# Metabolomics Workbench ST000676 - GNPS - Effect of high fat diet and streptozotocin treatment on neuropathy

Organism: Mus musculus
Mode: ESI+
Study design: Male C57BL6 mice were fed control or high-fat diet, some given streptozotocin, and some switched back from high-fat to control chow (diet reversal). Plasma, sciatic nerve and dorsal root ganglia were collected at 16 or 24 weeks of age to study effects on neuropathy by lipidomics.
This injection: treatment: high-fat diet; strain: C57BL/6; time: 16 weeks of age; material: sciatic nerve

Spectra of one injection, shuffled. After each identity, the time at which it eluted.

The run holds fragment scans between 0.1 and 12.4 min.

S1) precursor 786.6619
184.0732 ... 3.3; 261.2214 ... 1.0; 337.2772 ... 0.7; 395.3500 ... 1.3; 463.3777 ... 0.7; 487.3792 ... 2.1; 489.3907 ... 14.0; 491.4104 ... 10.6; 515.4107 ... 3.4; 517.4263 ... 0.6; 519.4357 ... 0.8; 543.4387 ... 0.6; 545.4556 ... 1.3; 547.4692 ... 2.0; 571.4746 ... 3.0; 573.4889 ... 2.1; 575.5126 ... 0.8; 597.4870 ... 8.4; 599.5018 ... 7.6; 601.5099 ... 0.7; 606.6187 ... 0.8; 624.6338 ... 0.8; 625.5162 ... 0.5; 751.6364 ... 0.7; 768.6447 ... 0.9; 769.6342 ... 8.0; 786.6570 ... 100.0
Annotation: Level 3: TG 46:5 | C49H84O6 | [M+NH4]+. Retention 550 s.

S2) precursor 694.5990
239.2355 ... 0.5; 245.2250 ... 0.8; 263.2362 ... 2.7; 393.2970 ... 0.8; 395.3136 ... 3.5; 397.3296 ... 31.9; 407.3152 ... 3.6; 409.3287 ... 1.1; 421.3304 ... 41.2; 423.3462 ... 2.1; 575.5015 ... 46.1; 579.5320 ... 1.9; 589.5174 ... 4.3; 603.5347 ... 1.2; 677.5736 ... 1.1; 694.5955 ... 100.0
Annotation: Likely formula C42H76O6 ([M+NH4]+, ion C42H80NO6+). Retention 526 s.

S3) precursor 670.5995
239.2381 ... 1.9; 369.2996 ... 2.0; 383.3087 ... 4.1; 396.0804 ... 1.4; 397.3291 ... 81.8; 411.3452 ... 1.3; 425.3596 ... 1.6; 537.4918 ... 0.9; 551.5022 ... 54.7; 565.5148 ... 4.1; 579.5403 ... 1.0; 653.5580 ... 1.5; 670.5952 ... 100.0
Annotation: Likely formula C40H76O6 ([M+NH4]+, ion C40H80NO6+). Retention 541 s.

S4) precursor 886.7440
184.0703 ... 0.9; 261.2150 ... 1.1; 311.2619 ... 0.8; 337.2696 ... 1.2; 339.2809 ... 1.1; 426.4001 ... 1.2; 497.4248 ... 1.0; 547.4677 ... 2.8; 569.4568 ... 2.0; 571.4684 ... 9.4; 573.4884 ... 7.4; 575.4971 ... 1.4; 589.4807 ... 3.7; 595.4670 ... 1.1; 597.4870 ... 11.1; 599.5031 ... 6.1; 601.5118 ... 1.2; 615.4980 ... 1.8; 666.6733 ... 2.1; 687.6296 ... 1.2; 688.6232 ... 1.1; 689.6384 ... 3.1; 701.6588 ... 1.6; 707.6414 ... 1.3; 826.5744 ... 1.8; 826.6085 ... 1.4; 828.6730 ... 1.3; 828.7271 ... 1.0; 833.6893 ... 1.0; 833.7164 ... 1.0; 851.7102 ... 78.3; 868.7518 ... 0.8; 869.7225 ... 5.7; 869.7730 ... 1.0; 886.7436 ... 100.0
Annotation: Tentative composition C55H100NO7+. Retention 524 s.

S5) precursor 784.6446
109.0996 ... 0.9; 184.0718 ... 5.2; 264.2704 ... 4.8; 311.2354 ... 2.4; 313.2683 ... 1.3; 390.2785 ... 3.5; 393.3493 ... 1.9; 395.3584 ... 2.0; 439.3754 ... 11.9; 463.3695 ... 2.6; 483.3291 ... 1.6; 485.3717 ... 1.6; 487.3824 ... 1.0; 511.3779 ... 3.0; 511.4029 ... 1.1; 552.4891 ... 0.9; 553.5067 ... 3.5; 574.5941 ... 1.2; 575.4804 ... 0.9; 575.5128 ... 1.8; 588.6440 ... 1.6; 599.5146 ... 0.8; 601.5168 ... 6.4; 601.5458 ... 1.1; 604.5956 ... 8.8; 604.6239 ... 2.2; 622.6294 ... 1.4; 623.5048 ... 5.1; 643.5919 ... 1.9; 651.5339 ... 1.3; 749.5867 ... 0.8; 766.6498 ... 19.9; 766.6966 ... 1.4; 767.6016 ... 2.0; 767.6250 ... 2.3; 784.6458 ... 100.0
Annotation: Level 3: TG 46:6 | C49H82O6 | [M+NH4]+. Only the total of carbons and double bonds is known. Retention 549 s.

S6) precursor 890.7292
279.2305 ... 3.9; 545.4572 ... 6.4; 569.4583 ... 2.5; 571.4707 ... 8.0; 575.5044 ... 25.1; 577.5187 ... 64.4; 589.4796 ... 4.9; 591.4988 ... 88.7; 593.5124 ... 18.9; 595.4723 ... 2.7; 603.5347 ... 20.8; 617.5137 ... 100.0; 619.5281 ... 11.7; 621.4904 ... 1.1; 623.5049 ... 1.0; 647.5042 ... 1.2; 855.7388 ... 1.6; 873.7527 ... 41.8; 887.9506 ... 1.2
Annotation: Tentative composition C57H96NO6+. Retention 574 s.

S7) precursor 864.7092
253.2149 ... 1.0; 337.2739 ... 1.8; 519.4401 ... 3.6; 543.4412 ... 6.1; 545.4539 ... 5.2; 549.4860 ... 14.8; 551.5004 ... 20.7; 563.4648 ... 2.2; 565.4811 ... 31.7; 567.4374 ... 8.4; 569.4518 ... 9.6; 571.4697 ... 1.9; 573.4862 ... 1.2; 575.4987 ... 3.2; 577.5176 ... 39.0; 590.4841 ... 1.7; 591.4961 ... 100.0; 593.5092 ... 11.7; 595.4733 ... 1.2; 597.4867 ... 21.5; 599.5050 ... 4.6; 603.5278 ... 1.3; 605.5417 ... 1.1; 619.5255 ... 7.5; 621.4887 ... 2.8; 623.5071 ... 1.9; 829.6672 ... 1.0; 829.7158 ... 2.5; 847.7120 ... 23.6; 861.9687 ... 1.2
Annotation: Level 3: TG 52:8 | C55H90O6 | [M+NH4]+. Sum composition; the individual chains are not resolved. Retention 568 s.

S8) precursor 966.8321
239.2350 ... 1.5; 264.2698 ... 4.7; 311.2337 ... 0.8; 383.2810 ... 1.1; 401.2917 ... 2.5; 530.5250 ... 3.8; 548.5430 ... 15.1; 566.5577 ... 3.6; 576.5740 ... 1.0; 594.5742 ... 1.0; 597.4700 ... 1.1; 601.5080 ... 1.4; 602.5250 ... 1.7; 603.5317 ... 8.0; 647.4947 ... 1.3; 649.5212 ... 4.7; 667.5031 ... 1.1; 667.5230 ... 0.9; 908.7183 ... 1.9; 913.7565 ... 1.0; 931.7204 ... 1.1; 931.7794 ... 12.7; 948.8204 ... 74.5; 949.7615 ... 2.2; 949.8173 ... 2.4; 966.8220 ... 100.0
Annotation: Likely formula C58H111NO9 ([M+H]+, ion C58H112NO9+). Retention 561 s.
Structure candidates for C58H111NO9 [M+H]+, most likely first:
CCCCCCCCCCCCCC=CC(O)C(COC1OC(CO)C(O)C(O)C1OC(=O)CCCCCCCCCCCCCCC)NC(=O)CCCCCCCCCCCCCCCCC (in silico) 17%
CCCCCCCCCCCCCC=CC(O)C(COC1OC(COC(=O)CCCCCCCCCCCCCCC)C(O)C(O)C1O)NC(=O)CCCCCCCCCCCCCCCCC (in silico) 3%
not listed 80%

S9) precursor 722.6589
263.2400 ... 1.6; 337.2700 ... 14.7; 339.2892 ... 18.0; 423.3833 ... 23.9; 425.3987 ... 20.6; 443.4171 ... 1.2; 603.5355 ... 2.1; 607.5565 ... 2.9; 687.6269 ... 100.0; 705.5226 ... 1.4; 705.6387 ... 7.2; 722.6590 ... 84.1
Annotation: Likely formula C45H84O5 ([M+NH4]+, ion C45H88NO5+). Retention 563 s.

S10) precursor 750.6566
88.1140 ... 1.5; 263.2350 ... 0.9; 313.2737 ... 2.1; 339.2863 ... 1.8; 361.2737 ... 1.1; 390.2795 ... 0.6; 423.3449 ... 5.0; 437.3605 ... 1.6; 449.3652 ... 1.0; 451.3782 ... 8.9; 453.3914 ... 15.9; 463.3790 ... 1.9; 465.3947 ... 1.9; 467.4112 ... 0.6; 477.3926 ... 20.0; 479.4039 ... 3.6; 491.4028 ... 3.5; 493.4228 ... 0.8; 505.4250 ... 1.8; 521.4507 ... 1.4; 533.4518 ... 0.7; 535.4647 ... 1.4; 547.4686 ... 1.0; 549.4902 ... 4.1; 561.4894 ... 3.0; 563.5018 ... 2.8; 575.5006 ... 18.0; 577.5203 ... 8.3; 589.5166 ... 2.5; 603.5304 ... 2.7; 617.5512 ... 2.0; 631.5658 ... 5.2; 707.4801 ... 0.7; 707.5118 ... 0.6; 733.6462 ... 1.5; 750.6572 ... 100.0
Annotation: Level 3: TG 43:2 | C46H84O6 | [M+NH4]+. Only the total of carbons and double bonds is known. Retention 567 s.

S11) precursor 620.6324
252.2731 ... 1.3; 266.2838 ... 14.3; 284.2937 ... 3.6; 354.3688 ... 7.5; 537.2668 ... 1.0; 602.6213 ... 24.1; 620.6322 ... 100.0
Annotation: Composition C41H82NO2+; not identified further. Likely class: Sphingolipids. Retention 531 s.
Structure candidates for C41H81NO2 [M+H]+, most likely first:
CCCCCCCCCCCCCC=CC(O)C(C)NC(=O)CCCCCCCCCCCCCCCCCCCCCC (in silico) 21%
not listed 79%
